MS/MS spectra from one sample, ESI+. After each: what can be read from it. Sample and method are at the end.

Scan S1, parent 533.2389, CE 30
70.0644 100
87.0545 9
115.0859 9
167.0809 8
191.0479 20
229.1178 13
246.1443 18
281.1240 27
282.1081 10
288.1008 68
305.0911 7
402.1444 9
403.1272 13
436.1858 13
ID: C21H37N6O8S+; most likely C21H36N6O8S as [M+H]+. No structure assigned. Likely class: Polypeptides.
Peak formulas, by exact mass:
- 436.1858: C16H30N5O7S+ loss of C5H7NO
- 402.1444: C15H24N5O6S+
- 305.0911: C10H17N4O5S+
- 282.1081: C12H16N3O5+
- 229.1178: C10H17N2O4+
- 167.0809: C8H11N2O2+
- 115.0859: C5H11N2O+
- 70.0644: C4H8N+

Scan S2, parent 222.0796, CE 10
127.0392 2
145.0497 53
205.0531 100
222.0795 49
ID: The ion is C8H16NO4S+.
Peak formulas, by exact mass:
- 222.0795: C8H16NO4S+ precursor
- 205.0531: C8H13O4S+ loss of NH3
- 145.0497: C6H9O4+ loss of C2H7NS

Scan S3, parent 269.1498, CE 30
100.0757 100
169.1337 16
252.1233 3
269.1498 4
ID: The ion is C13H21N2O4+.
Peak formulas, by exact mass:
- 269.1498: C13H21N2O4+ precursor
- 169.1337: C9H17N2O+
- 100.0757: C5H10NO+
Structure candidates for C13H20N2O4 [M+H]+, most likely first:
- CC(=O)NCCCNCC(O)c1ccc(O)c(O)c1, p=17%
- other, p=83%

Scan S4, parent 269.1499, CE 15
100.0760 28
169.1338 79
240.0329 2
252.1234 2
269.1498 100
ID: The ion is C13H21N2O4+.
Peak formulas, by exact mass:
- 269.1498: C13H21N2O4+ precursor
- 169.1338: C9H17N2O+
- 100.0760: C5H10NO+
Structure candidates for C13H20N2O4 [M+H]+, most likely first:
- CC(=O)NCCCNCC(O)c1ccc(O)c(O)c1, p=16%
- other, p=84%

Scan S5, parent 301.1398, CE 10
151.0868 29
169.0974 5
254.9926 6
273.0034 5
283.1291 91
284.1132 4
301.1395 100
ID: C13H21N2O6+; most likely C13H20N2O6 as [M+H]+. No structure assigned.
Peak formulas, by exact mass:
- 301.1395: C13H21N2O6+ precursor
- 284.1132: C13H18NO6+ loss of NH3
- 283.1291: C13H19N2O5+ loss of H2O
- 169.0974: C8H13N2O2+
- 151.0868: C8H11N2O+

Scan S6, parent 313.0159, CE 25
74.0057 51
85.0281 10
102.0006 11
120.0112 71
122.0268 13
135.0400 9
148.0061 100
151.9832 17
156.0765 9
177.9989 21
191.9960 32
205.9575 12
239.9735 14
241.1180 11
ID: C8H13N2O7S2+; most likely C8H12N2O7S2 as [M+H]+. No structure assigned. Likely class: Carboxylic acids and derivatives.
Peak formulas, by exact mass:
- 205.9575: C5H4NO4S2+
- 191.9960: C5H6NO5S+
- 148.0061: C4H6NO3S+
- 135.0400: C3H7N2O4+
- 122.0268: C3H8NO2S+
- 120.0112: C3H6NO2S+
- 102.0006: C3H4NOS+
- 85.0281: C4H5O2+
- 74.0057: C2H4NS+
Structure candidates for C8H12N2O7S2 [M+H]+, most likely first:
- NC(CSSCC(NC(=O)C(=O)O)C(=O)O)C(=O)O, p=46%
- NC(CSSCC(N)C(=O)OC(=O)O)C(=O)OC=O, p=5%
- other, p=49%

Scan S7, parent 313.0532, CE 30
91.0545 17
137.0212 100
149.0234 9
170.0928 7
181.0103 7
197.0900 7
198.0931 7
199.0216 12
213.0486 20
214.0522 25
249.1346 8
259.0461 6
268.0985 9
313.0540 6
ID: C11H14NaO9+; most likely C11H14O9 as [M+Na]+. No structure assigned.
Peak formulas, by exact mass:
- 313.0540: C11H14NaO9+ precursor
- 259.0461: C10H11O8+ loss of CH3NaO
- 199.0216: C6H8NaO6+
- 181.0103: C6H6NaO5+
- 149.0234: C8H5O3+
- 137.0212: C5H6NaO3+
- 91.0545: C7H7+

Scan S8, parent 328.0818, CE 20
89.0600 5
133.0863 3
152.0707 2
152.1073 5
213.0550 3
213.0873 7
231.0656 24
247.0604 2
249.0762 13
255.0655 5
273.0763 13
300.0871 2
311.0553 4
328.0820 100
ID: Ion formula probably C17H14NO6+.
Peak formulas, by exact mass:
- 328.0820: C17H14NO6+ precursor
- 311.0553: C17H11O6+ loss of NH3
- 300.0871: C16H14NO5+ loss of CO
- 273.0763: C15H13O5+ loss of C2HNO
- 255.0655: C15H11O4+ loss of C2H3NO2
- 247.0604: C13H11O5+ loss of C4H3NO
- 231.0656: C13H11O4+ loss of C4H3NO2
- 213.0550: C13H9O3+

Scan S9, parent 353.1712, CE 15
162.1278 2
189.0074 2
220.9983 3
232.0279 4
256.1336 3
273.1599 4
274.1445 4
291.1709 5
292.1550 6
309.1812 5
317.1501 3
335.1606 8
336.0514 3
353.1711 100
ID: Ion formula probably C17H25N2O6+.
Peak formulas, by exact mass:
- 353.1711: C17H25N2O6+ precursor
- 335.1606: C17H23N2O5+ loss of H2O
- 317.1501: C17H21N2O4+ loss of 2 H2O
- 309.1812: C16H25N2O4+ loss of CO2
- 292.1550: C16H22NO4+ loss of CH3NO2
- 291.1709: C16H23N2O3+ loss of CH2O3
- 274.1445: C16H20NO3+ loss of CH5NO3
- 273.1599: C16H21N2O2+ loss of CH4O4
- 256.1336: C16H18NO2+ loss of CH7NO4
- 162.1278: C11H16N+

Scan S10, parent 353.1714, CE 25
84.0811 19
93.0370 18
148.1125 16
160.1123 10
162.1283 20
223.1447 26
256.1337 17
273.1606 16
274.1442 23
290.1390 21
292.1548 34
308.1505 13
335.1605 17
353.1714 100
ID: The ion is C17H25N2O6+.
Peak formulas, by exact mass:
- 353.1714: C17H25N2O6+ precursor
- 335.1605: C17H23N2O5+ loss of H2O
- 308.1505: C16H22NO5+ loss of CH3NO
- 292.1548: C16H22NO4+ loss of CH3NO2
- 290.1390: C16H20NO4+ loss of CH5NO2
- 274.1442: C16H20NO3+ loss of CH5NO3
- 273.1606: C16H21N2O2+ loss of CH4O4
- 256.1337: C16H18NO2+ loss of CH7NO4
- 223.1447: C12H19N2O2+
- 162.1283: C11H16N+
- 160.1123: C11H14N+
- 148.1125: C10H14N+
- 84.0811: C5H10N+

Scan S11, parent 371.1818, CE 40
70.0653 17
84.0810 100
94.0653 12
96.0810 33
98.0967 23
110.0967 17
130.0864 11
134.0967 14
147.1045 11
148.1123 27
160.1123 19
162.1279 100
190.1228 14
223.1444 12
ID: The ion is C17H27N2O7+. This ion alone may not settle the call.
Peak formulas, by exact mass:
- 223.1444: C12H19N2O2+
- 190.1228: C12H16NO+
- 162.1279: C11H16N+
- 160.1123: C11H14N+
- 148.1123: C10H14N+
- 147.1045: C10H13N+•
- 134.0967: C9H12N+
- 130.0864: C6H12NO2+
- 110.0967: C7H12N+
- 98.0967: C6H12N+
- 96.0810: C6H10N+
- 94.0653: C6H8N+
- 84.0810: C5H10N+
- 70.0653: C4H8N+

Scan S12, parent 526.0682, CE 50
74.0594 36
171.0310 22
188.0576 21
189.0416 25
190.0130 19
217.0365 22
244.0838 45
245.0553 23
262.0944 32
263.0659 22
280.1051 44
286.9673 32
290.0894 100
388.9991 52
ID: Formula only (level 4): ion C18H15F2N7O8P+; adduct uncertain.
Peak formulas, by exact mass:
- 74.0594: C3H8NO+

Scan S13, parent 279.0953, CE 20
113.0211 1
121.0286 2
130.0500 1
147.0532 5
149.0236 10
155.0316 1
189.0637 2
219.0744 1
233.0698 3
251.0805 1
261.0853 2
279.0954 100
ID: C11H16N2NaO5+; most likely C11H16N2O5 as [M+Na]+. No structure assigned.
Peak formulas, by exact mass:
- 279.0954: C11H16N2NaO5+ precursor
- 261.0853: C11H14N2NaO4+ loss of H2O
- 219.0744: C9H12N2NaO3+ loss of C2H4O2
- 189.0637: C8H10N2NaO2+ loss of C3H6O3
- 155.0316: C5H8NaO4+
- 149.0236: C8H5O3+
- 147.0532: C6H8N2NaO+
- 130.0500: C5H8NO3+
- 121.0286: C7H5O2+
- 113.0211: C3H6NaO3+
Structure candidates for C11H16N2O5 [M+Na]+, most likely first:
- 1-(beta-Ribofuranosyl)-1,4-dihydronicotinamide, NC(=O)C1=CN(C2OC(CO)C(O)C2O)C=CC1, p=31%
- O=C(NC1OC(CO)C(O)C1O)C1C=CC=NC1, p=8%
- C=C1NC(=O)C(C)=CN1C1OC(CO)C(O)C1O, p=6%
- other, p=55%

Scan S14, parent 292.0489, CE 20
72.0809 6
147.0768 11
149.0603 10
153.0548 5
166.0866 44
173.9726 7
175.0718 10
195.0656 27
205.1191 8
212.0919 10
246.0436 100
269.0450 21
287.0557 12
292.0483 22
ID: C10H14NO7S+; most likely C10H13NO7S as [M+H]+. No structure assigned. Likely class: Carboxylic acids and derivatives.
Peak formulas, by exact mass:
- 292.0483: C10H14NO7S+ precursor
- 246.0436: C9H12NO5S+ loss of CH2O2
- 212.0919: C10H14NO4+ loss of SO3
- 195.0656: C10H11O4+ loss of H3NO3S
- 166.0866: C9H12NO2+
- 153.0548: C8H9O3+
- 149.0603: C9H9O2+
- 72.0809: C4H10N+

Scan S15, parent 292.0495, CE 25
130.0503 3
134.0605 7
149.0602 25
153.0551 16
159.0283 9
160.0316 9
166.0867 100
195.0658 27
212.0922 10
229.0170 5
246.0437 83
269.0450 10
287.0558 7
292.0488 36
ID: C10H14NO7S+; most likely C10H13NO7S as [M+H]+. No structure assigned. Likely class: Carboxylic acids and derivatives.
Peak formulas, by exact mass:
- 292.0488: C10H14NO7S+ precursor
- 246.0437: C9H12NO5S+ loss of CH2O2
- 229.0170: C9H9O5S+ loss of CH5NO2
- 212.0922: C10H14NO4+ loss of SO3
- 195.0658: C10H11O4+ loss of H3NO3S
- 166.0867: C9H12NO2+
- 159.0283: C6H7O5+
- 153.0551: C8H9O3+
- 149.0602: C9H9O2+
- 134.0605: C8H8NO+

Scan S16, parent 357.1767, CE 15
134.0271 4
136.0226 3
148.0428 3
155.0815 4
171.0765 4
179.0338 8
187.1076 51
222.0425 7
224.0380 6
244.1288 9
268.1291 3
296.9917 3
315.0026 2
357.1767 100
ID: C15H25N4O6+; most likely C15H24N4O6 as [M+H]+. No structure assigned. Likely class: Polypeptides.
Peak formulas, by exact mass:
- 357.1767: C15H25N4O6+ precursor
- 268.1291: C12H18N3O4+ loss of C3H7NO2
- 244.1288: C10H18N3O4+
- 187.1076: C8H15N2O3+
- 179.0338: C9H7O4+
- 171.0765: C7H11N2O3+
- 155.0815: C7H11N2O2+

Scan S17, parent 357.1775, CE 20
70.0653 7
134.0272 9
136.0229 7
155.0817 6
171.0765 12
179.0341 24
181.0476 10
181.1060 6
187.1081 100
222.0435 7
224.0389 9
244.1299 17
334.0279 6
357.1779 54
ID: C15H25N4O6+; most likely C15H24N4O6 as [M+H]+. No structure assigned.
Peak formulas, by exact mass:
- 357.1779: C15H25N4O6+ precursor
- 244.1299: C10H18N3O4+
- 187.1081: C8H15N2O3+
- 181.0476: C7H7N3O3+•
- 179.0341: C9H7O4+
- 171.0765: C7H11N2O3+
- 155.0817: C7H11N2O2+
- 70.0653: C4H8N+

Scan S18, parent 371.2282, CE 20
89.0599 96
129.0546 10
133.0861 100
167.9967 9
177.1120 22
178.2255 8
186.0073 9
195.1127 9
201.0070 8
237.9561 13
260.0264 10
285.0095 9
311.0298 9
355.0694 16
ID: The ion is C16H35O9+.
Peak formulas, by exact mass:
- 177.1120: C8H17O4+
- 133.0861: C6H13O3+
- 129.0546: C6H9O3+
- 89.0599: C4H9O2+

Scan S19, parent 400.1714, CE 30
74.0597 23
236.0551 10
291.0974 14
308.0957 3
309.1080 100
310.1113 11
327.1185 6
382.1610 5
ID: C17H26N3O8+; most likely C17H25N3O8 as [M+H]+. No structure assigned. Likely class: Benzene and substituted derivatives.
Peak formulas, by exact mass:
- 382.1610: C17H24N3O7+ loss of H2O
- 327.1185: C14H19N2O7+ loss of C3H7NO
- 309.1080: C14H17N2O6+ loss of C3H9NO2
- 291.0974: C14H15N2O5+
- 236.0551: C11H10NO5+
- 74.0597: C3H8NO+
Structure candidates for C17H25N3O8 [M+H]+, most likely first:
- CC(O)C(=O)Nc1cc(C(=O)NCC(O)CO)cc(C(=O)NCC(O)CO)c1 (in silico), p=11%
- CC(O)C(=O)Nc1cc(C(=O)NC(CO)CO)cc(C(=O)NC(CO)CO)c1, p=9%
- other, p=80%

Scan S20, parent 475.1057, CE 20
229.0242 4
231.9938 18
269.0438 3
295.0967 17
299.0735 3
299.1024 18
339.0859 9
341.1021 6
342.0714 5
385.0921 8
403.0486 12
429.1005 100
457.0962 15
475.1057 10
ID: Formula only (level 4): C16H17ClF2N8O5, [M+H]+.
Peak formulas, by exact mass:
- 475.1057: C16H18ClF2N8O5+ precursor
- 457.0962: C16H16ClF2N8O4+ loss of H2O
- 429.1005: C15H16ClF2N8O3+ loss of CH2O2
- 403.0486: C12H10ClF2N8O4+ loss of C4H8O
- 385.0921: C16H14ClN8O2+ loss of H4F2O3
- 342.0714: C11H13ClN7O4+
- 231.9938: C4H5ClF2N3O4+

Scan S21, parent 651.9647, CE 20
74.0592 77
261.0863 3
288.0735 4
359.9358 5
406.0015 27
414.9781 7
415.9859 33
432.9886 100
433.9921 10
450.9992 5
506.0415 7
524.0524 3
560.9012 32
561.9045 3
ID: Formula C17H9BrF3N9O11 ([M+H]+), rings plus double bonds: 16. No structure assigned.
Peak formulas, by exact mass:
- 506.0415: C17H7F3N9O7+
- 288.0735: C12H10N5O4+

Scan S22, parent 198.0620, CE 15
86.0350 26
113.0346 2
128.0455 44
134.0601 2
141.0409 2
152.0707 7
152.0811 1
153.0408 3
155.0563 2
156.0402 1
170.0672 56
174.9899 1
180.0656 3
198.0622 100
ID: C6H8N5O3+; most likely C6H7N5O3 as [M+H]+. No structure assigned.
Peak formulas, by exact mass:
- 198.0622: C6H8N5O3+ precursor
- 170.0672: C5H8N5O2+ loss of CO
- 155.0563: C5H7N4O2+ loss of HNCO
- 153.0408: C5H5N4O2+ loss of CH3NO
- 128.0455: C4H6N3O2+ loss of C2H2N2O
Structure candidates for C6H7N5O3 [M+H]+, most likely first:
- CN1C(=O)NC(=O)C12N=C(N)NC2=O, p=8%
- CN1C(=O)NC2=NNC=NC2(O)C1=O, p=7%
- other, p=85%

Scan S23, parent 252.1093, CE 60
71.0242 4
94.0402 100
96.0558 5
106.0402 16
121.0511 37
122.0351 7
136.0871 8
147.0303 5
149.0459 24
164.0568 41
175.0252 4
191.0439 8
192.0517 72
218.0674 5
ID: C10H14N5O3+; most likely C10H13N5O3 as [M+H]+. No structure assigned. Likely class: Pteridines and derivatives.
Peak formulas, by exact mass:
- 218.0674: C9H8N5O2+ loss of CH6O
- 192.0517: C7H6N5O2+ loss of C3H8O
- 164.0568: C6H6N5O+ loss of C4H8O2
- 149.0459: C6H5N4O+
- 136.0871: C7H10N3+
- 122.0351: C5H4N3O+
- 121.0511: C5H5N4+
- 106.0402: C5H4N3+
- 96.0558: C4H6N3+
- 94.0402: C4H4N3+
- 71.0242: C2H3N2O+

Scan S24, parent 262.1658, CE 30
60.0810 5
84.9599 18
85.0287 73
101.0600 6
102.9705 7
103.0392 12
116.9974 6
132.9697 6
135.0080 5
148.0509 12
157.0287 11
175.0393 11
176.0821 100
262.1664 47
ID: Lipid: CAR 5:0;O (C12H23NO5, [M+H]+).
Peak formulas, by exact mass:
- 262.1664: C12H24NO5+ precursor
- 103.0392: C4H7O3+
- 101.0600: C5H9O2+
- 85.0287: C4H5O2+
- 60.0810: C3H10N+

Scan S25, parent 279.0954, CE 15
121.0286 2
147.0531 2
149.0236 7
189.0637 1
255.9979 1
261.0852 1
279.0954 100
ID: C11H16N2NaO5+; most likely C11H16N2O5 as [M+Na]+. No structure assigned.
Peak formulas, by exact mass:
- 279.0954: C11H16N2NaO5+ precursor
- 261.0852: C11H14N2NaO4+ loss of H2O
- 189.0637: C8H10N2NaO2+ loss of C3H6O3
- 149.0236: C8H5O3+
- 147.0531: C6H8N2NaO+
- 121.0286: C7H5O2+
Structure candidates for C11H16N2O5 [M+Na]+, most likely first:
- 1-(beta-Ribofuranosyl)-1,4-dihydronicotinamide, NC(=O)C1=CN(C2OC(CO)C(O)C2O)C=CC1, p=32%
- O=C(NC1OC(CO)C(O)C1O)C1C=CC=NC1, p=8%
- C=C1NC(=O)C(C)=CN1C1OC(CO)C(O)C1O, p=6%
- other, p=54%

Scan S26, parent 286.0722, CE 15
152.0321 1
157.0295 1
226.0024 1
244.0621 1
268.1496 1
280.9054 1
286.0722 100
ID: C10H17NNaO5S+; most likely C10H17NO5S as [M+Na]+. No structure assigned. Likely class: Carboxylic acids and derivatives.
Peak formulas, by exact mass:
- 286.0722: C10H17NNaO5S+ precursor
- 244.0621: C8H15NNaO4S+ loss of C2H2O
- 157.0295: C5H10NaO2S+
- 152.0321: C5H7NNaO3+
Structure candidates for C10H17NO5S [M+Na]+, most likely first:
- 5-(2-acetamido-2-carboxyethyl)sulfanylpentanoic acid, CC(=O)NC(CSCCCCC(=O)O)C(=O)O, p=24%
- other, p=76%

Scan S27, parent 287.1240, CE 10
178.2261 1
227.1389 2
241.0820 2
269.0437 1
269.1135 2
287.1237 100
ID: C12H19N2O6+; most likely C12H18N2O6 as [M+H]+. No structure assigned.
Peak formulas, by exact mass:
- 287.1237: C12H19N2O6+ precursor
- 269.1135: C12H17N2O5+ loss of H2O
- 241.0820: C10H13N2O5+ loss of C2H6O

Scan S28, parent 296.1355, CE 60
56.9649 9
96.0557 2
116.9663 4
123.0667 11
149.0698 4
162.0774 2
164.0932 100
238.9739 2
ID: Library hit: N6,N6-Dimethyladenosine; C12H17N5O4; [M+H]+; c1(N(C)C)ncnc2c1ncn2C1OC(CO)C(O)C1O. Class: Nucleosides, nucleotides, and analogues / Purine nucleosides. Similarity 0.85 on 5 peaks.
Peak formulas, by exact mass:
- 164.0932: C7H10N5+
- 162.0774: C7H8N5+
- 123.0667: C5H7N4+

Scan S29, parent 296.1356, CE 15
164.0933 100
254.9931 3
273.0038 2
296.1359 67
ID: C12H18N5O4+; most likely C12H17N5O4 as [M+H]+. No structure assigned.
Peak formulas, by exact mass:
- 296.1359: C12H18N5O4+ precursor
- 164.0933: C7H10N5+
Structure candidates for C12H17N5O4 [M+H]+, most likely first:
- N6,N6-Dimethyladenosine, CN(C)c1ncnc2c1ncn2C1OC(CO)C(O)C1O, p=29%
- n6-ethyladenosine, CCNc1ncnc2c1ncn2C1OC(CO)C(O)C1O, p=4%
- other, p=67%

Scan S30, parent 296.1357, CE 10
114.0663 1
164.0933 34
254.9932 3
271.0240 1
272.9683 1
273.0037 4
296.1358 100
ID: C12H18N5O4+; most likely C12H17N5O4 as [M+H]+. No structure assigned.
Peak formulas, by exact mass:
- 296.1358: C12H18N5O4+ precursor
- 164.0933: C7H10N5+
Structure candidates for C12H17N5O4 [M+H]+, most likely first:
- N6,N6-Dimethyladenosine, CN(C)c1ncnc2c1ncn2C1OC(CO)C(O)C1O, p=29%
- n6-ethyladenosine, CCNc1ncnc2c1ncn2C1OC(CO)C(O)C1O, p=4%
- other, p=67%

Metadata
Source given for the study: Homo sapiens
Project: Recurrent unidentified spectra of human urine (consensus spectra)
